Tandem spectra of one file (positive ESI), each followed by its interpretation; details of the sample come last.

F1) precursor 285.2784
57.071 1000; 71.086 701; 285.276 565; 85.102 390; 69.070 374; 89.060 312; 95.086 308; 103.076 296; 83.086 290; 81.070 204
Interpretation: C18H36O2, [M+H]+: Methyl heptadecanoate or an isomer (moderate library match). CCCCCCCCCCCCCCCCC(=O)OC In shorthand, FA 17:0 methyl ester. The spectrum does not place double bonds or branches. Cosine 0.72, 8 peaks. Retention 0.1 min.
Fragment ions: 285.276: C18H37O2+ precursor; 103.076: C5H11O2+; 95.086: C7H11+; 83.086: C6H11+; 81.070: C6H9+; 71.086: C5H11+; 69.070: C5H9+; 57.071: C4H9+

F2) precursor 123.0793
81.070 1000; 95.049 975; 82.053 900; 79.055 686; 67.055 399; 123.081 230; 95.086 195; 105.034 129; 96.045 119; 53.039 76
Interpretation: The ion is C8H11O+. Estimated probability 0.92. Retention 0.1 min.
Fragment ions: 123.081: C8H11O+ precursor; 95.086: C7H11+ (loss of CO); 95.049: C6H7O+ (loss of C2H4); 81.070: C6H9+ (loss of C2H2O); 79.055: C6H7+ (loss of C2H4O); 67.055: C5H7+ (loss of C3H4O); 53.039: C4H5+ (loss of C4H6O)

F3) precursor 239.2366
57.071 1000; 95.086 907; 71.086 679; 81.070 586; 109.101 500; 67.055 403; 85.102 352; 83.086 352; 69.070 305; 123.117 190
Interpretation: The ion is C16H31O+. Class: Fatty Acyls. Estimated probability 1.00. Retention 0.1 min.
Fragment ions: 123.117: C9H15+; 109.101: C8H13+; 95.086: C7H11+; 85.102: C6H13+; 83.086: C6H11+; 81.070: C6H9+; 71.086: C5H11+; 69.070: C5H9+; 67.055: C5H7+; 57.071: C4H9+

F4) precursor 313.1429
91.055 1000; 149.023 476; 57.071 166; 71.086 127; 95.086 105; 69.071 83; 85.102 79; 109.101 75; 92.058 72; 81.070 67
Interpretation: Benzyl butyl phthalate, CCCCOC(=O)c1ccccc1C(=O)OCc1ccccc1 or a close isomer (C19H20O4, [M+H]+). Class: Benzene and substituted derivatives. Estimated probability 0.91. Retention 0.1 min.
Structure candidates for C19H20O4 [M+H]+, most likely first: Benzyl butyl phthalate, CCCCOC(=O)c1ccccc1C(=O)OCc1ccccc1 0.44; none of these 0.56
Fragment ions: 149.023: C8H5O3+; 109.101: C8H13+; 95.086: C7H11+; 91.055: C7H7+; 85.102: C6H13+; 81.070: C6H9+; 71.086: C5H11+; 69.071: C5H9+; 57.071: C4H9+

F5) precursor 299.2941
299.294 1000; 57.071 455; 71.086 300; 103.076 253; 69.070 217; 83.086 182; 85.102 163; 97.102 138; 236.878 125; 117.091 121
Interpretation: C19H39O2+; most likely C19H38O2 as [M+H]+. No structure assigned. Estimated probability 0.96. Retention 0.2 min.
Fragment ions: 299.294: C19H39O2+ precursor; 117.091: C6H13O2+; 103.076: C5H11O2+; 97.102: C7H13+; 85.102: C6H13+; 83.086: C6H11+; 71.086: C5H11+; 69.070: C5H9+; 57.071: C4H9+

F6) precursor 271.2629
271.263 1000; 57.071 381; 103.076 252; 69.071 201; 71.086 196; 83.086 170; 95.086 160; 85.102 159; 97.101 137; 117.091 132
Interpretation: C17H35O2+; most likely C17H34O2 as [M+H]+. No structure assigned. Estimated probability 0.98. Retention 0.2 min.
Structure candidates for C17H34O2 [M+H]+, most likely first: Methyl hexadecanoate, CCCCCCCCCCCCCCCC(=O)OC 0.38; none of these 0.62
Fragment ions: 271.263: C17H35O2+ precursor; 117.091: C6H13O2+; 103.076: C5H11O2+; 97.101: C7H13+; 95.086: C7H11+; 85.102: C6H13+; 83.086: C6H11+; 71.086: C5H11+; 69.071: C5H9+; 57.071: C4H9+

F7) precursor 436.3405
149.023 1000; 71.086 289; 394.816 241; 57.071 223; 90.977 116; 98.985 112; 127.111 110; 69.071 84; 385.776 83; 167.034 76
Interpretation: The ion is C26H46NO4+. Class: Benzene and substituted derivatives. Estimated probability 0.94. Retention 0.3 min.
Structure candidates for C26H42O4 [M+NH4]+, most likely first: Diisononyl phthalate, CC(C)CCCCCCOC(=O)c1ccccc1C(=O)OCCCCCCC(C)C 0.29; Dinonyl phthalate, CCCCCCCCCOC(=O)c1ccccc1C(=O)OCCCCCCCCC 0.05; Octyl decyl phthalate, CCCCCCCCCCOC(=O)c1ccccc1C(=O)OCCCCCCCC 0.04; none of these 0.62
Fragment ions: 167.034: C8H7O4+; 149.023: C8H5O3+; 127.111: C8H15O+; 71.086: C5H11+; 69.071: C5H9+; 57.071: C4H9+

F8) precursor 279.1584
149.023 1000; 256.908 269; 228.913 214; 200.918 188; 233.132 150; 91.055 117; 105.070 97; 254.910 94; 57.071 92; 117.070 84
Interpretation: C16H23O4+; most likely C16H22O4 as [M+H]+. No structure assigned. Estimated probability 0.97. Retention 0.6 min.
Structure candidates for C16H22O4 [M+H]+, most likely first: Dibutyl phthalate, CCCCOC(=O)c1ccccc1C(=O)OCCCC 0.08; MEHP, CCCCC(CC)COC(=O)c1ccccc1C(=O)O 0.08; Diisobutyl phthalate, CC(C)COC(=O)c1ccccc1C(=O)OCC(C)C 0.04; Octyl hydrogen phthalate, CCCCCCCCOC(=O)c1ccccc1C(=O)O 0.03; none of these 0.77
Fragment ions: 149.023: C8H5O3+; 117.070: C9H9+; 105.070: C8H9+; 91.055: C7H7+; 57.071: C4H9+

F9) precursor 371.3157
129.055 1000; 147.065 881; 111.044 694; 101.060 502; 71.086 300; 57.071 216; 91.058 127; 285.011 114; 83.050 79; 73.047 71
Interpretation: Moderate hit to Di(2-ethylhexyl) adipate, C(CCC)C(CC)COC(=O)CCCCC(=O)OCC(CC)CCCC; C22H42O4 as [M+H]+. The formula is firmer than the structure. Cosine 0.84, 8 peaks. Retention 0.8 min.
Fragment ions: 147.065: C6H11O4+; 129.055: C6H9O3+; 111.044: C6H7O2+; 101.060: C5H9O2+; 83.050: C5H7O+; 71.086: C5H11+; 57.071: C4H9+

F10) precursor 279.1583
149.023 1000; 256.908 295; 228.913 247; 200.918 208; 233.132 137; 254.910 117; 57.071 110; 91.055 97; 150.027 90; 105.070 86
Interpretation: C16H23O4+; most likely C16H22O4 as [M+H]+. No structure assigned. Estimated probability 0.97. Retention 1.2 min.
Structure candidates for C16H22O4 [M+H]+, most likely first: Dibutyl phthalate, CCCCOC(=O)c1ccccc1C(=O)OCCCC 0.08; MEHP, CCCCC(CC)COC(=O)c1ccccc1C(=O)O 0.08; Diisobutyl phthalate, CC(C)COC(=O)c1ccccc1C(=O)OCC(C)C 0.04; Octyl hydrogen phthalate, CCCCCCCCOC(=O)c1ccccc1C(=O)O 0.03; none of these 0.77
Fragment ions: 149.023: C8H5O3+; 105.070: C8H9+; 91.055: C7H7+; 57.071: C4H9+

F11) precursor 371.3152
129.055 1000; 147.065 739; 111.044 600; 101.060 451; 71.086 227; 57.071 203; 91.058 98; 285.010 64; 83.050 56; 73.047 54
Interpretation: [M+H]+, C22H42O4, CCCCC(CC)COC(=O)CCCCC(=O)OCC(CC)CCCC, Di(2-ethylhexyl) adipate [level 2]. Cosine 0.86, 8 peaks. Retention 1.5 min.
Fragment ions: 147.065: C6H11O4+; 129.055: C6H9O3+; 111.044: C6H7O2+; 101.060: C5H9O2+; 83.050: C5H7O+; 71.086: C5H11+; 57.071: C4H9+ (*CCCC)

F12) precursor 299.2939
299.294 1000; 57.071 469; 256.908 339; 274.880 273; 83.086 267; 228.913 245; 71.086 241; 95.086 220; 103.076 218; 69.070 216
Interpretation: C19H39O2+; most likely C19H38O2 as [M+H]+. No structure assigned. Estimated probability 0.98. Retention 1.6 min.
Structure candidates for C19H38O2 [M+H]+, most likely first: Methyl stearate, CCCCCCCCCCCCCCCCCC(=O)OC 0.13; pristanate, CC(C)CCCC(C)CCCC(C)CCCC(C)C(=O)O 0.09; none of these 0.78
Fragment ions: 299.294: C19H39O2+ precursor; 103.076: C5H11O2+; 95.086: C7H11+; 83.086: C6H11+; 71.086: C5H11+; 69.070: C5H9+; 57.071: C4H9+

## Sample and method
Mass spectrometer: Q Exactive
Run type: blank
Method: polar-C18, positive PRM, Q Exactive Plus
Study: Massive UTEP BB Pos PRM 04192019
Repository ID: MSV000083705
